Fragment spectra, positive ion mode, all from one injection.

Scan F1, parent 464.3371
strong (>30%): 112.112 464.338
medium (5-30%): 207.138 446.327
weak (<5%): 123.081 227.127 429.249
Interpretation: Tentative composition C27H46NO5+. (p = 0.89). Retention time: 9.2 min.

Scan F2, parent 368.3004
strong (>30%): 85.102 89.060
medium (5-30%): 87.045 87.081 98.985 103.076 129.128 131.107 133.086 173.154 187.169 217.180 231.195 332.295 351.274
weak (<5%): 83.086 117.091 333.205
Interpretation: Likely formula C18H38O6 ([M+NH4]+, ion C18H42NO6+). (p = 0.98). Retention time: 9.3 min.

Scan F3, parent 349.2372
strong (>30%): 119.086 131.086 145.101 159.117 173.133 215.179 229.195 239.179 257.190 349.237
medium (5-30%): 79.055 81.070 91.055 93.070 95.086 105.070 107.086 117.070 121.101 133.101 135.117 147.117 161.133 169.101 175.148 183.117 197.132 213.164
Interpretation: Ion formula C21H33O4+; adduct and structure open. (p = 1.00). Retention time: 9.3 min.

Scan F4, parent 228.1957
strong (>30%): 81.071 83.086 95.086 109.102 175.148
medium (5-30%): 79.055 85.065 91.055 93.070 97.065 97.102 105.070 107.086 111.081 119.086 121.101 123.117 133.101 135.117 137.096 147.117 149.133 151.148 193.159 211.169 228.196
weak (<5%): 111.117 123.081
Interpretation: Ion formula C13H26NO2+; adduct and structure open. Likely class: Fatty Acyls. (p = 1.00). Retention time: 9.3 min.

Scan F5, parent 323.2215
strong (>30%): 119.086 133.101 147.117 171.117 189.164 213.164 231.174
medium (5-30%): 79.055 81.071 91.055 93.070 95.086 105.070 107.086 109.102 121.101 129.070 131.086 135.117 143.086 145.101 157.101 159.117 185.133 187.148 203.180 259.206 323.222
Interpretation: Ion formula C19H31O4+; adduct and structure open. (p = 1.00). Retention time: 9.4 min.

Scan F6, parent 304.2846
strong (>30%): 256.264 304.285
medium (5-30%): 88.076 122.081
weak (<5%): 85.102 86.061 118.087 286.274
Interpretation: Ion formula C17H38NO3+; adduct and structure open. (p = 1.00). Retention time: 9.4 min.

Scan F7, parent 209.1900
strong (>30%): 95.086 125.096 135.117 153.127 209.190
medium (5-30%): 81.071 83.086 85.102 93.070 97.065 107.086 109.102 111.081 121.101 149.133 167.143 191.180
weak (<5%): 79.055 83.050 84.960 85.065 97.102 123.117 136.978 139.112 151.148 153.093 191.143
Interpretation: Ion formula C14H25O+; adduct and structure open. (p = 1.00). Retention time: 9.4 min.
Candidates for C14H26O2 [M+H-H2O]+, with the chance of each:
2,4,7,9-Tetramethyl-5-decyne-4,7-diol, CC(C)CC(C)(O)C#CC(C)(O)CC(C)C (0.30)
something else (0.70)

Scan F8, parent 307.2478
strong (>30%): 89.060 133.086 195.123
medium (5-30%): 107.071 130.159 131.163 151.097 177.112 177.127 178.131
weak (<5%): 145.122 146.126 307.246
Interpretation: Likely formula C16H34O5 ([M+H]+, ion C16H35O5+). Likely class: Organooxygen compounds. (p = 0.99). Retention time: 9.4 min.
Candidates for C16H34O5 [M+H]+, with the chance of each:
CCCCCCCCOCCOCCOCCOCCO (0.42)
something else (0.58)

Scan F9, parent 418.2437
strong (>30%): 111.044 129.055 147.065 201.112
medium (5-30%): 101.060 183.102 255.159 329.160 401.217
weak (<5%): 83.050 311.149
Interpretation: Ion formula C20H36NO8+; adduct and structure open. (p = 1.00). Retention time: 9.4 min.

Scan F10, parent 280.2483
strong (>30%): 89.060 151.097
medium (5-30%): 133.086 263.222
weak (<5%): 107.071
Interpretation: Likely formula C14H30O4 ([M+NH4]+, ion C14H34NO4+). Likely class: Organooxygen compounds. (p = 0.99). Retention time: 9.4 min.
Candidates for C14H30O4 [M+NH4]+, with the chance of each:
2-[2-(2-octoxyethoxy)ethoxy]ethanol, CCCCCCCCOCCOCCOCCO (0.43)
something else (0.57)

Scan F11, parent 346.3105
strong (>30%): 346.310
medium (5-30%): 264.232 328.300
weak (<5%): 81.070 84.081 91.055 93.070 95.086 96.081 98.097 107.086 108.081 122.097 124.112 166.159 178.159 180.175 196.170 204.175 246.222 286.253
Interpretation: Ion formula C23H40NO+; adduct and structure open. (p = 1.00). Retention time: 9.5 min.

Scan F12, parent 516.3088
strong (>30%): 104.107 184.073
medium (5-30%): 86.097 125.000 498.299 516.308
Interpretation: Level 3: LPC 18:4 | C26H46NO7P | [M+H]+. Retention time: 9.5 min.

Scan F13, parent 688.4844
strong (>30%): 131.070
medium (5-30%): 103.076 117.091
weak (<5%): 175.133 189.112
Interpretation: Likely formula C33H66O13 ([M+NH4]+, ion C33H70NO13+). (p = 0.98). Retention time: 9.5 min.
Candidates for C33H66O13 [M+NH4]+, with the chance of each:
CC(O)COC(C)COC(C)COC(C)COC(C)COC(C)COC(C)COC(C)COC(C)COC(C)COC(C)C(=O)O (in silico) (0.12)
CC(O)COC(C)COC(C)COC(C)COC(C)COC(C)COC(C)COC(C)COC(C)COC(C)COCCC(=O)O (0.06)
something else (0.82)

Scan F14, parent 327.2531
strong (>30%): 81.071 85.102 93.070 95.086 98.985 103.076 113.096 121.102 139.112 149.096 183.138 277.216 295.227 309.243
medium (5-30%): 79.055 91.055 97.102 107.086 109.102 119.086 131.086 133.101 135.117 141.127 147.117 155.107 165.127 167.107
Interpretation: Likely formula C19H34O4 ([M+H]+, ion C19H35O4+). Likely class: Fatty Acyls. (p = 0.94). Retention time: 9.6 min.

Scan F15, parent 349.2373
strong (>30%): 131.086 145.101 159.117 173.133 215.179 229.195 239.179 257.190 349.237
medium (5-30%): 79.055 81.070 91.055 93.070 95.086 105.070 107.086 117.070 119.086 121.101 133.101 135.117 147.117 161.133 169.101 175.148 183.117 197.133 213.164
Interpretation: Ion formula C21H33O4+; adduct and structure open. (p = 1.00). Retention time: 9.7 min.

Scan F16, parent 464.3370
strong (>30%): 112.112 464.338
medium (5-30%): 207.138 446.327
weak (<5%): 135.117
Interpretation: Tentative composition C27H46NO5+. Likely class: Steroids and steroid derivatives. (p = 0.89). Retention time: 9.7 min.

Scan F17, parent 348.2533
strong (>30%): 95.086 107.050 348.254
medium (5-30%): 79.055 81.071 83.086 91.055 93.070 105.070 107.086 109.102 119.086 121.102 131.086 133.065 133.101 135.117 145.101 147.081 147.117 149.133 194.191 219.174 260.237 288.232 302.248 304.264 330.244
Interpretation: Ion formula C21H34NO3+; adduct and structure open. (p = 1.00). Retention time: 9.7 min.

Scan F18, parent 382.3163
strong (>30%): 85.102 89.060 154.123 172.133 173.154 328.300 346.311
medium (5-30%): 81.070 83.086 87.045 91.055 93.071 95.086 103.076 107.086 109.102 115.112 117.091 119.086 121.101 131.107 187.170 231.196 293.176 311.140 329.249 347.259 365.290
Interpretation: Ion formula C19H44NO6+; adduct and structure open. Likely class: Organooxygen compounds. (p = 0.94). Retention time: 9.7 min.

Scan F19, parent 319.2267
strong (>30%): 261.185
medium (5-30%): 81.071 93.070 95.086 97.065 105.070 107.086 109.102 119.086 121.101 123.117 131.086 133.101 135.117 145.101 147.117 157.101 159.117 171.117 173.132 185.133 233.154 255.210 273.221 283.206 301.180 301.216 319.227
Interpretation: Ion formula C20H31O3+; adduct and structure open. (p = 1.00). Retention time: 9.8 min.

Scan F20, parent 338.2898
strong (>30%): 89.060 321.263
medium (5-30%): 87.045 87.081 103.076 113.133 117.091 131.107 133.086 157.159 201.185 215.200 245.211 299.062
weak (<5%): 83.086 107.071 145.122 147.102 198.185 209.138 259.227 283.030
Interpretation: Likely formula C17H36O5 ([M+NH4]+, ion C17H40NO5+). Likely class: Organooxygen compounds. (p = 0.90). Retention time: 9.8 min.

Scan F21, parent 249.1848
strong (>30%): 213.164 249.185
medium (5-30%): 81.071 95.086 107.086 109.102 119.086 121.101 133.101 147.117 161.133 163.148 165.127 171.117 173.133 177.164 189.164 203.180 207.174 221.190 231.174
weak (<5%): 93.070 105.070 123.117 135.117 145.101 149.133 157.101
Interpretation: Ion formula C16H25O2+; adduct and structure open. (p = 1.00). Retention time: 9.9 min.

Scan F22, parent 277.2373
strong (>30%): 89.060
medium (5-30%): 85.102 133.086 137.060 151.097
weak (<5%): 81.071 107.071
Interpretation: Likely formula C15H32O4 ([M+H]+, ion C15H33O4+). (p = 0.98). Retention time: 10.0 min.
Candidates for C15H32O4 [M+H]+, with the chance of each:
2-[2-(2-nonoxyethoxy)ethoxy]ethanol, CCCCCCCCCOCCOCCOCCO (0.44)
something else (0.56)

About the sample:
Source given for the study: environmental samples
Acquired on: Q Exactive
Preparation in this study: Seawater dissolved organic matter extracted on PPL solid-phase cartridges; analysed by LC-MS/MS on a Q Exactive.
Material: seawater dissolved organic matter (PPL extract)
Extract: PPL solid phase extraction
Setting: coastal survey (SMART)
Data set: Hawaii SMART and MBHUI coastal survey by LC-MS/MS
Tags: DOM, Hawaii, Non-targeted LC-MS/MS
Accession: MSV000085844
